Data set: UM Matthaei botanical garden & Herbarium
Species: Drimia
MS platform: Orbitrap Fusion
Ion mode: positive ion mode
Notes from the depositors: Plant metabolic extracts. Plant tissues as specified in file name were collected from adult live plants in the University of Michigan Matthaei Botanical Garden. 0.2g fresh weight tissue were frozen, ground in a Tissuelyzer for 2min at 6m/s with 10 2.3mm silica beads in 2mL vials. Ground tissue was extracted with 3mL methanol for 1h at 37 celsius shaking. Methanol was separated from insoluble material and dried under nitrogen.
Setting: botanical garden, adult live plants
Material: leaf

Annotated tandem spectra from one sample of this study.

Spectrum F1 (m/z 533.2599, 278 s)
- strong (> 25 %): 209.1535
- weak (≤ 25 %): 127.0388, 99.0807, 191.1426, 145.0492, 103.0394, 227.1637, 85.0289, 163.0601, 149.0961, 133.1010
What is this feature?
The ion is C25H41O12+. Confidence 1.00.
Peak assignments: 85.0289 = C4H5O2+; 99.0807 = C6H11O+; 103.0394 = C4H7O3+; 127.0388 = C6H7O3+; 133.1010 = C10H13+; 145.0492 = C6H9O4+; 149.0961 = C10H13O+; 163.0601 = C6H11O5+; 191.1426 = C13H19O+; 209.1535 = C13H21O2+; 227.1637 = C13H23O3+

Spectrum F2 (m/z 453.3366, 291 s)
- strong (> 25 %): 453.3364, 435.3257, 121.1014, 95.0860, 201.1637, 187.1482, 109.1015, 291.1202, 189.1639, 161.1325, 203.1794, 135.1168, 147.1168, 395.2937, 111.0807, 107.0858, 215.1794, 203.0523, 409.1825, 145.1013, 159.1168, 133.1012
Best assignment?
The ion is C30H45O3+. Confidence 1.00.
Peak assignments: 95.0860 = C7H11+; 107.0858 = C8H11+; 109.1015 = C8H13+; 111.0807 = C7H11O+; 121.1014 = C9H13+; 133.1012 = C10H13+; 135.1168 = C10H15+; 145.1013 = C11H13+; 147.1168 = C11H15+; 159.1168 = C12H15+; 161.1325 = C12H17+; 187.1482 = C14H19+; 189.1639 = C14H21+; 201.1637 = C15H21+; 203.1794 = C15H23+; 215.1794 = C16H23+; 395.2937 = C27H39O2+ (C3H6O lost); 435.3257 = C30H43O2+ (H2O lost); 453.3364 = C30H45O3+ precursor

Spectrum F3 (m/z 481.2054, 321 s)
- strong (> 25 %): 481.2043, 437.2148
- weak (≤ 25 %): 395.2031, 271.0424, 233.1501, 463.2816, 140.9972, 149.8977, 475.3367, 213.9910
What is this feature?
Ion C22H34NaO10+, likely [M+Na]+ of C22H34O10; structure open. Confidence 0.95.
Peak assignments: 271.0424 = C9H12NaO8+; 395.2031 = C19H32NaO7+ (C3H2O3 lost); 437.2148 = C21H34NaO8+ (CO2 lost); 481.2043 = C22H34NaO10+ precursor
Ranked candidates for C22H34O10 [M+Na]+: CC1=CC(=O)CC(C)(C)C1CCC(C)OC1OC(COC(=O)CC(=O)O)C(O)C(O)C1O, p=29%; none of these, p=71%

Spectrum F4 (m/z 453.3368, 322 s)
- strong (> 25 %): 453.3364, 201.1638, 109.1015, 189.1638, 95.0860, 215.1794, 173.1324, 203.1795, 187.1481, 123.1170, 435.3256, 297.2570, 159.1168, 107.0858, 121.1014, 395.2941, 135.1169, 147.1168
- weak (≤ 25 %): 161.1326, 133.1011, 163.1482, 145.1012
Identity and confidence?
The ion is C30H45O3+. Class: Prenol lipids. Confidence 1.00.
Peak assignments: 95.0860 = C7H11+; 107.0858 = C8H11+; 109.1015 = C8H13+; 121.1014 = C9H13+; 123.1170 = C9H15+; 133.1011 = C10H13+; 135.1169 = C10H15+; 145.1012 = C11H13+; 147.1168 = C11H15+; 159.1168 = C12H15+; 161.1326 = C12H17+; 163.1482 = C12H19+; 173.1324 = C13H17+; 187.1481 = C14H19+; 189.1638 = C14H21+; 201.1638 = C15H21+; 203.1795 = C15H23+; 215.1794 = C16H23+; 297.2570 = C22H33+; 395.2941 = C27H39O2+ (C3H6O lost); 435.3256 = C30H43O2+ (H2O lost); 453.3364 = C30H45O3+ precursor

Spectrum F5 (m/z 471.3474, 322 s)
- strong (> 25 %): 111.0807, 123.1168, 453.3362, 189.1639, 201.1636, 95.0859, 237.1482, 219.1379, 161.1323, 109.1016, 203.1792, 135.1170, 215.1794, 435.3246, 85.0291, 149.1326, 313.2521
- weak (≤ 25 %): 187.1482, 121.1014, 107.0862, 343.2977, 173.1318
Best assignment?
The ion is C30H47O4+. Confidence 1.00.
Peak assignments: 85.0291 = C4H5O2+; 95.0859 = C7H11+; 107.0862 = C8H11+; 109.1016 = C8H13+; 111.0807 = C7H11O+; 121.1014 = C9H13+; 123.1168 = C9H15+; 135.1170 = C10H15+; 149.1326 = C11H17+; 161.1323 = C12H17+; 173.1318 = C13H17+; 187.1482 = C14H19+; 189.1639 = C14H21+; 201.1636 = C15H21+; 203.1792 = C15H23+; 215.1794 = C16H23+; 219.1379 = C14H19O2+; 237.1482 = C14H21O3+; 313.2521 = C22H33O+; 435.3246 = C30H43O2+ (2 H2O lost); 453.3362 = C30H45O3+ (H2O lost)

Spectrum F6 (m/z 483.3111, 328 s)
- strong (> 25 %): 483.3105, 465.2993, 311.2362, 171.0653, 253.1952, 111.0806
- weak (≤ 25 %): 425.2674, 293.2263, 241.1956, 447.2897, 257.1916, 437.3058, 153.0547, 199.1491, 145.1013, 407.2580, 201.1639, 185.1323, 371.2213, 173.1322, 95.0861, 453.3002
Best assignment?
The ion is C30H43O5+. Confidence 1.00.
Peak assignments: 95.0861 = C7H11+; 111.0806 = C7H11O+; 145.1013 = C11H13+; 153.0547 = C8H9O3+; 171.0653 = C8H11O4+; 173.1322 = C13H17+; 185.1323 = C14H17+; 199.1491 = C15H19+; 201.1639 = C15H21+; 241.1956 = C18H25+; 253.1952 = C19H25+; 293.2263 = C22H29+; 311.2362 = C22H31O+; 371.2213 = C23H31O4+; 407.2580 = C27H35O3+ (C3H8O2 lost); 425.2674 = C27H37O4+ (C3H6O lost); 437.3058 = C29H41O3+ (CH2O2 lost); 447.2897 = C30H39O3+ (2 H2O lost); 453.3002 = C29H41O4+ (CH2O lost); 465.2993 = C30H41O4+ (H2O lost); 483.3105 = C30H43O5+ precursor

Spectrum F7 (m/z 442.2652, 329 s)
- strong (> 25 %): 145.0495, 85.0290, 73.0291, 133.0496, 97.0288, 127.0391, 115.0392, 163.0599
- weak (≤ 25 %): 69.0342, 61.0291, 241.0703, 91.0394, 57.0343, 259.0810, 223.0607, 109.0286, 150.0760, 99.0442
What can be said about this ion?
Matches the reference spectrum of 2-octoxy-6-[[(2S,3R,4S,5R)-3,4,5-trihydroxyoxan-2-yl]oxymethyl]oxane-3,4,5-triol. Formula C19H36O10, ion [M+NH4]+, structure CCCCCCCCOC1OC(COC2OCC(O)C(O)C2O)C(O)C(O)C1O. Stereochemistry is not determined.
Peak assignments: 57.0343 = C3H5O+; 61.0291 = C2H5O2+; 69.0342 = C4H5O+; 73.0291 = C3H5O2+; 85.0290 = C4H5O2+; 91.0394 = C3H7O3+; 97.0288 = C5H5O2+; 99.0442 = C5H7O2+; 109.0286 = C6H5O2+; 115.0392 = C5H7O3+; 127.0391 = C6H7O3+; 133.0496 = C5H9O4+; 145.0495 = C6H9O4+; 150.0760 = C5H12NO4+; 163.0599 = C6H11O5+; 223.0607 = C11H11O5+; 241.0703 = C11H13O6+

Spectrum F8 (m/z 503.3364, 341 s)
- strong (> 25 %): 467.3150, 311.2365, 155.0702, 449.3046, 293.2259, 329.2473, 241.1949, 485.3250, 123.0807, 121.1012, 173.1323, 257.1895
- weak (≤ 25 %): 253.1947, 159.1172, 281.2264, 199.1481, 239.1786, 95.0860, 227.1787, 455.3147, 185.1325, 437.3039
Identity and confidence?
The ion is C30H47O6+. Confidence 1.00.
Peak assignments: 95.0860 = C7H11+; 121.1012 = C9H13+; 123.0807 = C8H11O+; 155.0702 = C8H11O3+; 159.1172 = C12H15+; 173.1323 = C13H17+; 185.1325 = C14H17+; 199.1481 = C15H19+; 227.1787 = C17H23+; 239.1786 = C18H23+; 241.1949 = C18H25+; 253.1947 = C19H25+; 257.1895 = C18H25O+; 281.2264 = C21H29+; 293.2259 = C22H29+; 311.2365 = C22H31O+; 329.2473 = C22H33O2+; 437.3039 = C29H41O3+ (CH6O3 lost); 449.3046 = C30H41O3+ (3 H2O lost); 455.3147 = C29H43O4+ (CH4O2 lost); 467.3150 = C30H43O4+ (2 H2O lost); 485.3250 = C30H45O5+ (H2O lost)

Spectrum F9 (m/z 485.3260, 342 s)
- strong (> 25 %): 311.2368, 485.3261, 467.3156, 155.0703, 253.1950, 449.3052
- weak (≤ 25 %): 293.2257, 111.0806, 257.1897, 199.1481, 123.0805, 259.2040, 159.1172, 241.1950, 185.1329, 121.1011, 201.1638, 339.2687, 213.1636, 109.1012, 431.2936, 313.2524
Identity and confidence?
The ion is C30H45O5+. Confidence 1.00. Possibly an in-source product of F8.
Peak assignments: 109.1012 = C8H13+; 111.0806 = C7H11O+; 121.1011 = C9H13+; 123.0805 = C8H11O+; 155.0703 = C8H11O3+; 159.1172 = C12H15+; 185.1329 = C14H17+; 199.1481 = C15H19+; 201.1638 = C15H21+; 213.1636 = C16H21+; 241.1950 = C18H25+; 253.1950 = C19H25+; 257.1897 = C18H25O+; 293.2257 = C22H29+; 311.2368 = C22H31O+; 313.2524 = C22H33O+; 339.2687 = C24H35O+; 431.2936 = C30H39O2+ (3 H2O lost); 449.3052 = C30H41O3+ (2 H2O lost); 467.3156 = C30H43O4+ (H2O lost); 485.3261 = C30H45O5+ precursor

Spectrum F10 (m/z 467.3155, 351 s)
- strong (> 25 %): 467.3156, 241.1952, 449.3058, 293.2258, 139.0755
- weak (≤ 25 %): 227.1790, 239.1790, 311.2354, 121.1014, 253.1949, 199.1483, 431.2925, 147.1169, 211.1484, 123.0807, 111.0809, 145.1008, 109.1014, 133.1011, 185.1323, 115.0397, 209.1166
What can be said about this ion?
The ion is C30H43O4+. Confidence 1.00.
Peak assignments: 109.1014 = C8H13+; 111.0809 = C7H11O+; 115.0397 = C5H7O3+; 121.1014 = C9H13+; 123.0807 = C8H11O+; 133.1011 = C10H13+; 139.0755 = C8H11O2+; 145.1008 = C11H13+; 147.1169 = C11H15+; 185.1323 = C14H17+; 199.1483 = C15H19+; 209.1166 = C12H17O3+; 211.1484 = C16H19+; 227.1790 = C17H23+; 239.1790 = C18H23+; 241.1952 = C18H25+; 253.1949 = C19H25+; 293.2258 = C22H29+; 449.3058 = C30H41O3+ (H2O lost); 467.3156 = C30H43O4+ precursor

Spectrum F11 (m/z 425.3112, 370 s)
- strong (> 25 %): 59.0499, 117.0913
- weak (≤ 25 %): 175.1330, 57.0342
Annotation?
C21H44O8, seen as [M+H]+; assigned to PPG (7), CC(O)COC(C)COC(C)COC(C)COC(C)COC(C)COC(C)CO. Class: Organooxygen compounds. Confidence 0.96.
Peak assignments: 57.0342 = C3H5O+; 59.0499 = C3H7O+; 117.0913 = C6H13O2+; 175.1330 = C9H19O3+
Ranked candidates for C21H44O8 [M+H]+: PPG (7), CC(O)COC(C)COC(C)COC(C)COC(C)COC(C)COC(C)CO, p=96%; none of these, p=4%

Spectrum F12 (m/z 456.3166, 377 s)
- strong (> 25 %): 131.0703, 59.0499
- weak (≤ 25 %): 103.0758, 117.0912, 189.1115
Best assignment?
Ion C21H46NO9+, likely [M+NH4]+ of C21H42O9; structure open. Confidence 0.99.
Peak assignments: 59.0499 = C3H7O+; 103.0758 = C5H11O2+; 117.0912 = C6H13O2+; 131.0703 = C6H11O3+; 189.1115 = C9H17O4+
Ranked candidates for C21H42O9 [M+NH4]+: CC(O)COC(C)COC(C)COC(C)COC(C)COC(C)COC(C)C(=O)O (in silico), p=15%; CC(O)COC(C)COC(C)COC(C)COC(C)COC(C)COCCC(=O)O, p=5%; none of these, p=80%

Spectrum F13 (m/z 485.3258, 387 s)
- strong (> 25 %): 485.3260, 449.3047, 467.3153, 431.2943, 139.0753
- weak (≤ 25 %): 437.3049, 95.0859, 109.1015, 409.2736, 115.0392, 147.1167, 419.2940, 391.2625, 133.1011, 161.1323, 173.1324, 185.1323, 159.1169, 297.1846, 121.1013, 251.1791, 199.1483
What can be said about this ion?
The ion is C30H45O5+. Confidence 1.00.
Peak assignments: 95.0859 = C7H11+; 109.1015 = C8H13+; 115.0392 = C5H7O3+; 121.1013 = C9H13+; 133.1011 = C10H13+; 139.0753 = C8H11O2+; 147.1167 = C11H15+; 159.1169 = C12H15+; 161.1323 = C12H17+; 173.1324 = C13H17+; 185.1323 = C14H17+; 199.1483 = C15H19+; 251.1791 = C19H23+; 297.1846 = C20H25O2+; 391.2625 = C27H35O2+ (C3H10O3 lost); 409.2736 = C27H37O3+ (C3H8O2 lost); 419.2940 = C29H39O2+ (CH6O3 lost); 431.2943 = C30H39O2+ (3 H2O lost); 437.3049 = C29H41O3+ (CH4O2 lost); 449.3047 = C30H41O3+ (2 H2O lost); 467.3153 = C30H43O4+ (H2O lost); 485.3260 = C30H45O5+ precursor

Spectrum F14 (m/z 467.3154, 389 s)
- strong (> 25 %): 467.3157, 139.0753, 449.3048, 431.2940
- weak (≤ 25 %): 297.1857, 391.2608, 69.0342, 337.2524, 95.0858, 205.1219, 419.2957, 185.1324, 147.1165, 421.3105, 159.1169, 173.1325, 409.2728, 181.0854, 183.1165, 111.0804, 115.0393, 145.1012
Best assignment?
The ion is C30H43O4+. Confidence 1.00. May be an in-source fragment of F13.
Peak assignments: 69.0342 = C4H5O+; 95.0858 = C7H11+; 111.0804 = C7H11O+; 115.0393 = C5H7O3+; 139.0753 = C8H11O2+; 145.1012 = C11H13+; 147.1165 = C11H15+; 159.1169 = C12H15+; 173.1325 = C13H17+; 181.0854 = C10H13O3+; 183.1165 = C14H15+; 185.1324 = C14H17+; 205.1219 = C13H17O2+; 297.1857 = C20H25O2+; 337.2524 = C24H33O+; 409.2728 = C27H37O3+ (C3H6O lost); 419.2957 = C29H39O2+ (CH4O2 lost); 421.3105 = C29H41O2+ (CH2O2 lost); 431.2940 = C30H39O2+ (2 H2O lost); 449.3048 = C30H41O3+ (H2O lost); 467.3157 = C30H43O4+ precursor

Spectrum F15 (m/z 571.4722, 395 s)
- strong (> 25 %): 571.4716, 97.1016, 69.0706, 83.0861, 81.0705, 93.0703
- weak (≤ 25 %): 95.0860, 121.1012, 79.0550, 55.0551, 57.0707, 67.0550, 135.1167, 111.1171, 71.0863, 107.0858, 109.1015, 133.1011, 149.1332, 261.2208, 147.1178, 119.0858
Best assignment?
The ion is C37H63O4+. Class: Glycerolipids. Confidence 0.99.
Peak assignments: 55.0551 = C4H7+; 57.0707 = C4H9+; 67.0550 = C5H7+; 69.0706 = C5H9+; 71.0863 = C5H11+; 79.0550 = C6H7+; 81.0705 = C6H9+; 83.0861 = C6H11+; 93.0703 = C7H9+; 95.0860 = C7H11+; 97.1016 = C7H13+; 107.0858 = C8H11+; 109.1015 = C8H13+; 111.1171 = C8H15+; 119.0858 = C9H11+; 121.1012 = C9H13+; 133.1011 = C10H13+; 135.1167 = C10H15+; 147.1178 = C11H15+; 149.1332 = C11H17+; 261.2208 = C18H29O+; 571.4716 = C37H63O4+ precursor

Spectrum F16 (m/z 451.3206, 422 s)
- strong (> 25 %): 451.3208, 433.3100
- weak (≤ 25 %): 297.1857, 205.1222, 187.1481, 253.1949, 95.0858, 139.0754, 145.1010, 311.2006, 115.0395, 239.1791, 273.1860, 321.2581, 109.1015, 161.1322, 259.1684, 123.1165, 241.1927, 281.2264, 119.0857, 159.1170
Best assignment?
The ion is C30H43O3+. Confidence 0.99.
Peak assignments: 95.0858 = C7H11+; 109.1015 = C8H13+; 115.0395 = C5H7O3+; 119.0857 = C9H11+; 123.1165 = C9H15+; 139.0754 = C8H11O2+; 145.1010 = C11H13+; 159.1170 = C12H15+; 161.1322 = C12H17+; 187.1481 = C14H19+; 205.1222 = C13H17O2+; 239.1791 = C18H23+; 253.1949 = C19H25+; 259.1684 = C17H23O2+; 273.1860 = C18H25O2+; 281.2264 = C21H29+; 297.1857 = C20H25O2+; 311.2006 = C21H27O2+; 321.2581 = C24H33+; 433.3100 = C30H41O2+ (H2O lost); 451.3208 = C30H43O3+ precursor

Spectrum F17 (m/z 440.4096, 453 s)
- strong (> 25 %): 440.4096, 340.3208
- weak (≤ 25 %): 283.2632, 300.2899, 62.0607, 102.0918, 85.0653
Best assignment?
Ion C27H54NO3+, likely [M+H]+ of C27H53NO3; structure open. Confidence 0.97.
Peak assignments: 62.0607 = C2H8NO+; 85.0653 = C5H9O+; 102.0918 = C5H12NO+; 283.2632 = C18H35O2+; 300.2899 = C18H38NO2+; 340.3208 = C21H42NO2+; 440.4096 = C27H54NO3+ precursor
Ranked candidates for C27H53NO3 [M+H]+: CCCCCCCCCCCCCCCC(=O)OCCN1C(C)(C)CC(O)CC1(C)C (in silico), p=20%; none of these, p=80%

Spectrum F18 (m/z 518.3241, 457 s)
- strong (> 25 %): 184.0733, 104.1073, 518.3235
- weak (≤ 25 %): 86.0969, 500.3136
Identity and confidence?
lysophosphatidylcholine; LPC 18:3; C26H48NO7P; [M+H]+.
Peak assignments: 86.0969 = C5H12N+; 104.1073 = C5H14NO+; 184.0733 = C5H15NO4P+; 500.3136 = C26H47NO6P+ (H2O lost); 518.3235 = C26H49NO7P+ precursor

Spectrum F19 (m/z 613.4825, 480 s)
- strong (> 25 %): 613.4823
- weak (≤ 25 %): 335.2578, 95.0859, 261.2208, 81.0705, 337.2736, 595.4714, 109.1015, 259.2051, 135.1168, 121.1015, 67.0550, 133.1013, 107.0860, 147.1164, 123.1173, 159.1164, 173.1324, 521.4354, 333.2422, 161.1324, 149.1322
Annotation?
Ion C39H65O5+, likely [M+H]+ of C39H64O5; structure open. Confidence 0.97.
Peak assignments: 67.0550 = C5H7+; 81.0705 = C6H9+; 95.0859 = C7H11+; 107.0860 = C8H11+; 109.1015 = C8H13+; 121.1015 = C9H13+; 123.1173 = C9H15+; 133.1013 = C10H13+; 135.1168 = C10H15+; 147.1164 = C11H15+; 149.1322 = C11H17+; 159.1164 = C12H15+; 161.1324 = C12H17+; 173.1324 = C13H17+; 259.2051 = C18H27O+; 261.2208 = C18H29O+; 333.2422 = C21H33O3+; 335.2578 = C21H35O3+; 337.2736 = C21H37O3+; 521.4354 = C36H57O2+ (C3H8O3 lost); 595.4714 = C39H63O4+ (H2O lost); 613.4823 = C39H65O5+ precursor

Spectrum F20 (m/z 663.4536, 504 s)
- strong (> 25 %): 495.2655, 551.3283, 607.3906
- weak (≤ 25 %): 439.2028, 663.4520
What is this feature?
[M+H]+ of Tris(2,4-di-tert-butylphenyl)phosphate (C42H63O4P); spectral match. CC(C)(C)c1ccc(OP(=O)(Oc2ccc(C(C)(C)C)cc2C(C)(C)C)Oc2ccc(C(C)(C)C)cc2C(C)(C)C)c(C(C)(C)C)c1.
Peak assignments: 439.2028 = C26H32O4P+; 495.2655 = C30H40O4P+; 551.3283 = C34H48O4P+; 607.3906 = C38H56O4P+ (C4H8 lost); 663.4520 = C42H64O4P+ precursor

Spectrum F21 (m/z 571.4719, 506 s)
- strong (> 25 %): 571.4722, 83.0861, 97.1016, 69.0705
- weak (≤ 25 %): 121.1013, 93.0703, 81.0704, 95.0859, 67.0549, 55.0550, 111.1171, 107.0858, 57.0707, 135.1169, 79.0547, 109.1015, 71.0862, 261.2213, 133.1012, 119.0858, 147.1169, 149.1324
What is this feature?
The ion is C37H63O4+. Confidence 0.99.
Peak assignments: 55.0550 = C4H7+; 57.0707 = C4H9+; 67.0549 = C5H7+; 69.0705 = C5H9+; 71.0862 = C5H11+; 79.0547 = C6H7+; 81.0704 = C6H9+; 83.0861 = C6H11+; 93.0703 = C7H9+; 95.0859 = C7H11+; 97.1016 = C7H13+; 107.0858 = C8H11+; 109.1015 = C8H13+; 111.1171 = C8H15+; 119.0858 = C9H11+; 121.1013 = C9H13+; 133.1012 = C10H13+; 135.1169 = C10H15+; 147.1169 = C11H15+; 149.1324 = C11H17+; 261.2213 = C18H29O+; 571.4722 = C37H63O4+ precursor
